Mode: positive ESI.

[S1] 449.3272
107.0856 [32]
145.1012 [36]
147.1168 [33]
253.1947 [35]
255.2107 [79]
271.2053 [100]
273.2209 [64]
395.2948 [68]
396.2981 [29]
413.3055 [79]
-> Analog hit: 5beta-Bufol | CC(CCCC(C)(O)CO)C1CCC2C3C(O)CC4CC(O)CCC4(C)C3CC(O)C12C | [M+H-2H2O]+ | delta +31.9898 | +O2. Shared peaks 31, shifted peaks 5. That gives C27H45O5+. The scaffold is a hypothesis. RT 4.0 min.
Annotated peaks: 107.0856 C8H11+; 145.1012 C11H13+; 147.1168 C11H15+; 255.2107 C19H27+; 271.2053 C19H27O+; 273.2209 C19H29O+; 395.2948 C27H39O2+ (3 H2O lost); 413.3055 C27H41O3+ (2 H2O lost)

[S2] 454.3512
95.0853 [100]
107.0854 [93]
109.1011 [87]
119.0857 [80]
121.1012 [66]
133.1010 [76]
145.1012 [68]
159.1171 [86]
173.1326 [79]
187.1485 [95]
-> Level 3: related to the [M+NH4]+ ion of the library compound, CCC1C(O)C2C(CC(O)C3(C)C(C(C)CC(C)C(=O)O)CCC23)C2(C)CCC(O)CC12, with -CH2 (-14.0157 Da). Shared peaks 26, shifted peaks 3. So [M+NH4]+ of C26H44O5. The scaffold is a hypothesis. RT 4.1 min.
Annotated peaks: 95.0853 C7H11+; 107.0854 C8H11+; 109.1011 C8H13+; 119.0857 C9H11+; 121.1012 C9H13+; 133.1010 C10H13+; 145.1012 C11H13+; 159.1171 C12H15+; 173.1326 C13H17+; 187.1485 C14H19+

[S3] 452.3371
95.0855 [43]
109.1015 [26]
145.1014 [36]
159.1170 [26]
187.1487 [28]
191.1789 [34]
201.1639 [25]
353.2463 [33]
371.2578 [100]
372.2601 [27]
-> Best ion formula, uncertain: C26H46NO5+. Estimated probability 0.54. RT 4.1 min.
Annotated peaks: 95.0855 C7H11+; 109.1015 C8H13+; 145.1014 C11H13+; 159.1170 C12H15+; 187.1487 C14H19+; 191.1789 C14H23+; 201.1639 C15H21+; 353.2463 C24H33O2+ (C2H13NO3 lost); 371.2578 C24H35O3+ (C2H11NO2 lost)

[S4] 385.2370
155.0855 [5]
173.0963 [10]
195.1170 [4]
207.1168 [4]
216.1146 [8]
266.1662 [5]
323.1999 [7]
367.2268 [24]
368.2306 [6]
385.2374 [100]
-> Ion formula C24H33O4+; adduct and structure open. Estimated probability 0.97. RT 4.2 min.
Annotated peaks: 155.0855 C12H11+; 173.0963 C12H13O+; 195.1170 C15H15+; 207.1168 C16H15+; 323.1999 C22H27O2+ (C2H6O2 lost); 367.2268 C24H31O3+ (H2O lost); 385.2374 C24H33O4+ precursor

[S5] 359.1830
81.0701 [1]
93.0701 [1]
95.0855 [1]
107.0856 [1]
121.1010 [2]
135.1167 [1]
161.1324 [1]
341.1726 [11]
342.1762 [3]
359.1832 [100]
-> Likely formula C19H28O5 ([M+Na]+, ion C19H28NaO5+). Estimated probability 0.91. RT 4.3 min.
Annotated peaks: 81.0701 C6H9+; 93.0701 C7H9+; 95.0855 C7H11+; 107.0856 C8H11+; 121.1010 C9H13+; 135.1167 C10H15+; 161.1324 C12H17+; 341.1726 C19H26NaO4+ (H2O lost); 359.1832 C19H28NaO5+ precursor

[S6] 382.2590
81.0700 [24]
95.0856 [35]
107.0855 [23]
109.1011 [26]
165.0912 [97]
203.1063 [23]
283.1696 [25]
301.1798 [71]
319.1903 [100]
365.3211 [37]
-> Likely formula C21H32O5 ([M+NH4]+, ion C21H36NO5+). Estimated probability 0.97. RT 4.3 min.
Annotated peaks: 81.0700 C6H9+; 95.0856 C7H11+; 107.0855 C8H11+; 109.1011 C8H13+; 165.0912 C10H13O2+; 203.1063 C13H15O2+; 283.1696 C19H23O2+ (C2H13NO3 lost); 301.1798 C19H25O3+ (C2H11NO2 lost); 319.1903 C19H27O4+ (C2H9NO lost)

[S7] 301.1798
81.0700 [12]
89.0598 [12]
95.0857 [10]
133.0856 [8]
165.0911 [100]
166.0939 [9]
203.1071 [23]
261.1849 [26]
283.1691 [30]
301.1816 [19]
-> Ion formula C19H25O3+; adduct and structure open. Estimated probability 0.99. RT 4.4 min.
Annotated peaks: 81.0700 C6H9+; 95.0857 C7H11+; 165.0911 C10H13O2+; 203.1071 C13H15O2+ (C6H10O lost); 283.1691 C19H23O2+ (H2O lost); 301.1816 C19H25O3+ precursor

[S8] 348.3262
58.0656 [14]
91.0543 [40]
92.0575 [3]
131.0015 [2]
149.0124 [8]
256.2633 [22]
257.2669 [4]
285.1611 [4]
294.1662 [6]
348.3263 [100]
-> Likely formula C23H42NO ([M]+, ion C23H42NO+). Estimated probability 0.92. RT 4.4 min.
Annotated peaks: 58.0656 C3H8N+; 91.0543 C7H7+; 256.2633 C16H34NO+ (C7H8 lost); 348.3263 C23H42NO+ precursor
Possible structures for C23H42NO [M]+ (probability): 0.18 C[N+](C)(CCCCCCCCCCCCCCO)Cc1ccccc1 (in silico); 0.82 not listed

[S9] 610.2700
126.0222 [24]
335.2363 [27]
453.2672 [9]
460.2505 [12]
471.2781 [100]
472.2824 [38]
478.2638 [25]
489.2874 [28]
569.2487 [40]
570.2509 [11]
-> Unassigned. RT 4.5 min.

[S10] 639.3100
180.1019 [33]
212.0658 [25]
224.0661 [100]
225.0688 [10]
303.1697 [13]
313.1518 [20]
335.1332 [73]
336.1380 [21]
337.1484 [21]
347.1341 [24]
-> No annotation. RT 4.5 min.

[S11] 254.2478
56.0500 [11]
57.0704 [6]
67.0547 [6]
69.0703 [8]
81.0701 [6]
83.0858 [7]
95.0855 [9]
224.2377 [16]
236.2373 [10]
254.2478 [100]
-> Ion formula C16H32NO+; adduct and structure open. Estimated probability 1.00. RT 4.6 min.
Annotated peaks: 56.0500 C3H6N+; 57.0704 C4H9+; 67.0547 C5H7+; 69.0703 C5H9+; 81.0701 C6H9+; 83.0858 C6H11+; 95.0855 C7H11+; 224.2377 C15H30N+ (CH2O lost); 236.2373 C16H30N+ (H2O lost); 254.2478 C16H32NO+ precursor

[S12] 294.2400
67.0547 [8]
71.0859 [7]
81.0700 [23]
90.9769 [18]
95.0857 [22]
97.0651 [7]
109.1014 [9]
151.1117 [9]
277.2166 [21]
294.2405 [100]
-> Likely formula C16H33NO2 ([M+Na]+, ion C16H33NNaO2+). This ion alone may not settle the call. Estimated probability 0.92. RT 4.6 min.
Annotated peaks: 67.0547 C5H7+; 71.0859 C5H11+; 81.0700 C6H9+; 95.0857 C7H11+; 97.0651 C6H9O+; 109.1014 C8H13+; 151.1117 C10H15O+; 294.2405 C16H33NNaO2+ precursor

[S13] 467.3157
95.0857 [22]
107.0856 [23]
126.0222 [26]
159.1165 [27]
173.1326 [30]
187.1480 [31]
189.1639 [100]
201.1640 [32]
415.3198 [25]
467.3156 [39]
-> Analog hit: arjunic acid | CC1(C)CCC2(C(=O)O)CCC3(C)C(=CCC4C5(C)CC(O)C(O)C(C)(C)C5CCC43C)C2C1O | [M+H-H2O]+ | delta -4.0313 | -H4. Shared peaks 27, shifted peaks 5. That gives C30H43O4+. The scaffold is a hypothesis. RT 4.6 min.
Annotated peaks: 95.0857 C7H11+; 107.0856 C8H11+; 159.1165 C12H15+; 173.1326 C13H17+; 187.1480 C14H19+; 189.1639 C14H21+; 201.1640 C15H21+; 467.3156 C30H43O4+ precursor

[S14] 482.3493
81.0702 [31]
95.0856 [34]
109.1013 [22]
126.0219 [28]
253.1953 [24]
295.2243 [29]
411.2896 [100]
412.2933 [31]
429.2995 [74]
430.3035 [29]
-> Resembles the [M+NH4]+ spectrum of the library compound (CCC1C(O)C2C(CC(O)C3(C)C(C(C)CC(C)C(=O)O)CCC23)C2(C)CCC(O)CC12, m/z 468.3684); the precursor differs by +O -H2. 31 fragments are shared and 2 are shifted. That gives C27H44O6 ([M+NH4]+). The link is tentative. RT 4.6 min.
Annotated peaks: 81.0702 C6H9+; 95.0856 C7H11+; 109.1013 C8H13+; 253.1953 C19H25+; 411.2896 C27H39O3+ (H9NO3 lost); 429.2995 C27H41O4+ (2 H2O + NH3 lost)

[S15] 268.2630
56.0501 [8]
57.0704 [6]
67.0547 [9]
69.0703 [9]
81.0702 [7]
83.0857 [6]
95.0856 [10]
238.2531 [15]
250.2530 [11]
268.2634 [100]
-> Ion formula C17H34NO+; adduct and structure open. Estimated probability 1.00. RT 4.8 min.
Annotated peaks: 56.0501 C3H6N+; 57.0704 C4H9+; 67.0547 C5H7+; 69.0703 C5H9+; 81.0702 C6H9+; 83.0857 C6H11+; 95.0856 C7H11+; 238.2531 C16H32N+ (CH2O lost); 250.2530 C17H32N+ (H2O lost); 268.2634 C17H34NO+ precursor

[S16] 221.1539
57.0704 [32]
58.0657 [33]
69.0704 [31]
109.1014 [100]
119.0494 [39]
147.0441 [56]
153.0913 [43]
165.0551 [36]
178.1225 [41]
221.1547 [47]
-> Ion formula C14H21O2+; adduct and structure open. Estimated probability 1.00. RT 5.1 min.
Annotated peaks: 57.0704 C4H9+; 69.0704 C5H9+; 109.1014 C8H13+; 119.0494 C8H7O+; 153.0913 C9H13O2+ (C5H8 lost); 221.1547 C14H21O2+ precursor

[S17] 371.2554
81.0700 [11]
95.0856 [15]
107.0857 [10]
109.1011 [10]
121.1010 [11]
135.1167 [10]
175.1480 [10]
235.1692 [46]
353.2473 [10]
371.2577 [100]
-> [M+H]+ of C24H34O3; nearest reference CC(CCC(=O)O)C1CCC2C3=CC=C4CC(=O)CCC4(C)C3CCC21C, or a close isomer. RT 5.2 min.
Annotated peaks: 95.0856 C7H11+; 107.0857 C8H11+; 121.1010 C9H13+; 135.1167 C10H15+; 175.1480 C13H19+; 235.1692 C15H23O2+; 353.2473 C24H33O2+ (H2O lost); 371.2577 C24H35O3+ precursor

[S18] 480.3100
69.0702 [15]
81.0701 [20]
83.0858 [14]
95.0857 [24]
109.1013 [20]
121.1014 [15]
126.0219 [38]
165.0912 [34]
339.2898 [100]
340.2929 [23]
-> [M+H]+ of LPE 18:1, C23H46NO7P (rule-based lipid annotation). Double-bond position and branching are not determined. RT 5.2 min.
Annotated peaks: 69.0702 C5H9+; 81.0701 C6H9+; 83.0858 C6H11+; 95.0857 C7H11+; 109.1013 C8H13+; 121.1014 C9H13+; 165.0912 C10H13O2+; 339.2898 C21H39O3+

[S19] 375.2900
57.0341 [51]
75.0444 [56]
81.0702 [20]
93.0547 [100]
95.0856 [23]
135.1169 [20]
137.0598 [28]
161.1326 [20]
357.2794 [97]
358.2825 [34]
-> Ion formula C24H39O3+; adduct and structure open. Class: Steroids and steroid derivatives. Estimated probability 1.00. RT 5.3 min.
Annotated peaks: 57.0341 C3H5O+; 75.0444 C3H7O2+; 81.0702 C6H9+; 93.0547 C3H9O3+; 95.0856 C7H11+; 135.1169 C10H15+; 137.0598 C8H9O2+; 161.1326 C12H17+; 357.2794 C24H37O2+ (H2O lost)

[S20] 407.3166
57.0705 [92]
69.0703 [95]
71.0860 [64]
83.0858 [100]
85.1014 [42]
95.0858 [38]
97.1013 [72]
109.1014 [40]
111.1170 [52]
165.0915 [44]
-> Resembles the [M+H-H2O]+ spectrum of Radiclonic acid (CCC(C)CC(C)CC(CO)CC(C)C=C(C)C=C(CC(C)C(=O)O)C(=O)O, m/z 379.2843); the precursor differs by +C2H4. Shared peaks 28, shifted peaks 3. That gives C25H43O4+. Treat the relationship as a lead only. RT 5.3 min.
Annotated peaks: 57.0705 C4H9+; 69.0703 C5H9+; 71.0860 C5H11+; 83.0858 C6H11+; 85.1014 C6H13+; 95.0858 C7H11+; 97.1013 C7H13+; 109.1014 C8H13+; 111.1170 C8H15+; 165.0915 C10H13O2+

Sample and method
Species: Mus musculus
Mass spectrometer: Q Exactive
Preparation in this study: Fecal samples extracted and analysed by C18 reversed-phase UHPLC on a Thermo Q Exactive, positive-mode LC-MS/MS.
Run details: strain: C57BL/6N; medium: high-fat diet; time: day 4 of sleep disruption; method: C18 RP UHPLC, Q Exactive, positive mode; material: feces; latitude and longitude as deposited: 42.06 N, 87.67 W; treatment: sleep disruption
Title: ONR MouseStudy
